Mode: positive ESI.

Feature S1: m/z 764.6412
155.106=1
263.235=1
465.356=24 [C28H49O5+]
466.366=1
467.373=17 [C28H51O5+]
491.374=27 [C30H51O5+]
493.390=19 [C30H53O5+]
519.406=4 [C32H55O5+]
547.472=1
549.481=3
573.482=2
575.503=29 [C37H67O4+ loss of C9H19NO3]
577.520=1
579.536=23 [C37H71O4+ loss of C9H15NO3]
589.515=2 [C38H69O4+ loss of C8H17NO3]
603.538=8 [C39H71O4+ loss of C7H15NO3]
729.596=2
747.607=6
764.638=100 [C46H86NO7+ (precursor)]
Assignment: The ion is best explained as C46H86NO7+. tR 7.9 min.

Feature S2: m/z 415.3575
123.079=2
131.086=1
135.081=2
151.076=44 [C9H11O2+]
159.121=2
161.096=1
163.076=2 [C10H11O2+]
165.093=3
173.101=1
177.092=14 [C11H13O2+]
187.116=2
191.107=13 [C12H15O2+]
205.124=10 [C13H17O2+]
219.139=1
219.167=2
233.157=2
275.201=1
397.350=2
415.359=100 [C28H47O2+ (precursor)]
Assignment: The ion is C28H47O2+. tR 7.0 min.

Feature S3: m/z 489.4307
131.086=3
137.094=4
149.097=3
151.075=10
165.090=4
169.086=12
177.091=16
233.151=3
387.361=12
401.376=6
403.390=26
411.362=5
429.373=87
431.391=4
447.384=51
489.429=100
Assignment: Not annotated. tR 6.5 min.

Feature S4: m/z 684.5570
293.227=5 [C22H29+]
311.238=8 [C22H31O+]
337.275=25 [C21H37O3+]
339.291=100 [C21H39O3+]
385.276=17 [C25H37O3+]
387.289=4
523.475=4 [C33H63O4+ loss of C10H11NO]
649.520=15 [C43H69O4+ loss of H2O + NH3]
667.533=25 [C43H71O5+ loss of NH3]
684.558=87 [C43H74NO5+ (precursor)]
Assignment: Level 3: DG 18:1_22:6 | C43H70O5 | [M+NH4]+. tR 7.3 min.

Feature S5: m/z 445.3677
69.073=2
83.088=2
95.087=2
97.102=2 [C7H13+]
121.101=2 [C9H13+]
123.117=2 [C9H15+]
135.117=2 [C10H15+]
137.060=3 [C8H9O2+]
139.075=13 [C8H11O2+]
149.134=2 [C11H17+]
151.076=2 [C9H11O2+]
163.149=3 [C12H19+]
165.054=2 [C9H9O3+]
165.091=4 [C10H13O2+]
193.085=3 [C11H13O3+]
217.121=2 [C14H17O2+]
231.137=2 [C15H19O2+]
277.217=2 [C18H29O2+ loss of C11H20O]
289.289=10 [C21H37+ loss of C8H12O3]
307.301=13 [C21H39O+ loss of C8H10O2]
361.278=2
385.348=5 [C27H45O+ loss of C2H4O2]
399.363=5 [C28H47O+ loss of CH2O2]
403.359=4 [C27H47O2+ loss of C2H2O]
409.347=2 [C29H45O+ loss of 2 H2O]
417.373=14 [C28H49O2+ loss of CO]
427.357=12 [C29H47O2+ loss of H2O]
445.368=100 [C29H49O3+ (precursor)]
Assignment: The ion is C29H49O3+. tR 5.8 min.

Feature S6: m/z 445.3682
69.072=2
81.071=2 [C6H9+]
83.087=2
95.086=2 [C7H11+]
97.101=2 [C7H13+]
109.101=2 [C8H13+]
111.117=2 [C8H15+]
121.100=2 [C9H13+]
135.117=2 [C10H15+]
137.059=2 [C8H9O2+]
139.075=16 [C8H11O2+]
149.131=3
151.076=2 [C9H11O2+]
163.148=4 [C12H19+]
165.054=3 [C9H9O3+]
165.091=5 [C10H13O2+]
193.086=4 [C11H13O3+]
217.123=2 [C14H17O2+]
221.118=2 [C13H17O3+]
231.141=2
289.288=12 [C21H37+ loss of C8H12O3]
307.300=18 [C21H39O+ loss of C8H10O2]
399.362=2 [C28H47O+ loss of CH2O2]
403.358=2 [C27H47O2+ loss of C2H2O]
409.351=2 [C29H45O+ loss of 2 H2O]
417.375=10 [C28H49O2+ loss of CO]
427.357=9 [C29H47O2+ loss of H2O]
445.368=100 [C29H49O3+ (precursor)]
Assignment: The ion is C29H49O3+. tR 6.8 min.

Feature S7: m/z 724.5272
67.053=1
173.136=1
219.178=2
220.171=1 [C14H22NO+]
245.227=1
292.301=1 [C20H38N+]
335.259=21 [C21H35O3+]
335.283=1
337.274=17 [C21H37O3+]
353.279=1 [C18H42O4P+]
362.257=1
388.260=10 [C20H39NO4P+]
390.282=9 [C27H36NO+]
453.317=1
460.263=2
464.327=1
583.510=14 [C39H67O3+ loss of C2H8NO4P]
591.503=2
683.244=3
706.569=1
707.391=1
707.526=1
724.529=100 [C41H75NO7P+ (precursor)]
Assignment: Ion C41H75NO7P+, likely [M+H]+ of C41H74NO7P; structure open. Class: Glycerophospholipids. tR 6.3 min.

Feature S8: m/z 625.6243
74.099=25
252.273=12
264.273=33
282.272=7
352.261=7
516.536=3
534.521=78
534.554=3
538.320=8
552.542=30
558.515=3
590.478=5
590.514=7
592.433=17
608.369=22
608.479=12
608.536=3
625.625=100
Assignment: No confident match or formula. tR 7.0 min.

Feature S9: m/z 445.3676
135.081=2 [C9H11O+]
137.060=5 [C8H9O2+]
139.077=1
151.075=6 [C9H11O2+]
165.092=2 [C10H13O2+]
167.071=1 [C9H11O3+]
175.113=1 [C12H15O+]
177.092=2 [C11H13O2+]
179.070=2 [C10H11O3+]
179.105=1
181.084=2
189.126=1
193.123=2 [C12H17O2+]
207.138=2 [C13H19O2+]
221.154=2 [C14H21O2+]
235.167=1
249.183=2
263.201=2 [C17H27O2+ loss of C12H22O]
277.216=2 [C18H29O2+ loss of C11H20O]
291.232=2 [C19H31O2+ loss of C10H18O]
305.251=1
385.346=10 [C27H45O+ loss of C2H4O2]
399.365=9 [C28H47O+ loss of CH2O2]
403.358=21 [C27H47O2+ loss of C2H2O]
413.339=1 [C28H45O2+ loss of CH4O]
417.373=19 [C28H49O2+ loss of CO]
427.359=11 [C29H47O2+ loss of H2O]
445.369=100 [C29H49O3+ (precursor)]
Assignment: The ion is C29H49O3+. Class: Prenol lipids. tR 6.3 min.

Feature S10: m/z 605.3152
147.021=1
147.118=2
159.081=3 [C11H11O+]
193.042=2
205.042=3
213.165=3 [C16H21+]
215.144=8 [C15H19O+]
223.053=15
225.068=2
241.063=5
243.175=4 [C17H23O+]
271.207=18 [C19H27O+]
279.116=40
281.131=2
287.025=1
297.127=8
305.036=2
335.178=34 [C19H28O3P+]
343.088=6
353.190=2
361.097=4
399.150=2
417.159=2
437.128=3
493.192=7
549.255=9
603.386=1
605.315=100 [C33H51O6P2+ (precursor)]
Assignment: Formula C33H50O6P2, ion [M+H]+. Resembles Bis (2,4-di-tert-butylphenyl) pentaerythritol diphosphite (CC(C)(C)c1ccc(OP2OCC3(CO2)COP(Oc2ccc(C(C)(C)C)cc2C(C)(C)C)OC3)c(C(C)(C)C)c1) but not peak for peak; possibly an isomer. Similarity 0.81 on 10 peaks. tR 7.3 min.

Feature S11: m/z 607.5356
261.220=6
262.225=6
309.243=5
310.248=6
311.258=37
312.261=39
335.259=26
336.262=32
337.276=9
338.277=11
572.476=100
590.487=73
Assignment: Unknown. tR 6.7 min.

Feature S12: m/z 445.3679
69.073=3
81.072=2
83.087=2 [C6H11+]
95.087=2
97.103=2
109.102=2 [C8H13+]
123.118=2 [C9H15+]
135.117=2 [C10H15+]
137.059=2 [C8H9O2+]
139.076=17 [C8H11O2+]
149.134=3 [C11H17+]
151.076=2 [C9H11O2+]
163.149=4 [C12H19+]
165.055=3 [C9H9O3+]
165.091=5 [C10H13O2+]
177.164=2 [C13H21+]
193.087=5 [C11H13O3+]
203.107=2 [C13H15O2+]
217.123=2 [C14H17O2+]
221.119=2 [C13H17O3+]
231.135=2
289.290=12 [C21H37+ loss of C8H12O3]
307.301=18 [C21H39O+ loss of C8H10O2]
399.364=3 [C28H47O+ loss of CH2O2]
409.348=2 [C29H45O+ loss of 2 H2O]
417.373=11 [C28H49O2+ loss of CO]
427.358=11 [C29H47O2+ loss of H2O]
445.369=100 [C29H49O3+ (precursor)]
Assignment: The ion is C29H49O3+. tR 6.6 min.

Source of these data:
Sample origin: Homo sapiens
Sample metadata: dose: 1 uM; time: 7 days; material: white adipose tissue; method: positive ion mode
Title: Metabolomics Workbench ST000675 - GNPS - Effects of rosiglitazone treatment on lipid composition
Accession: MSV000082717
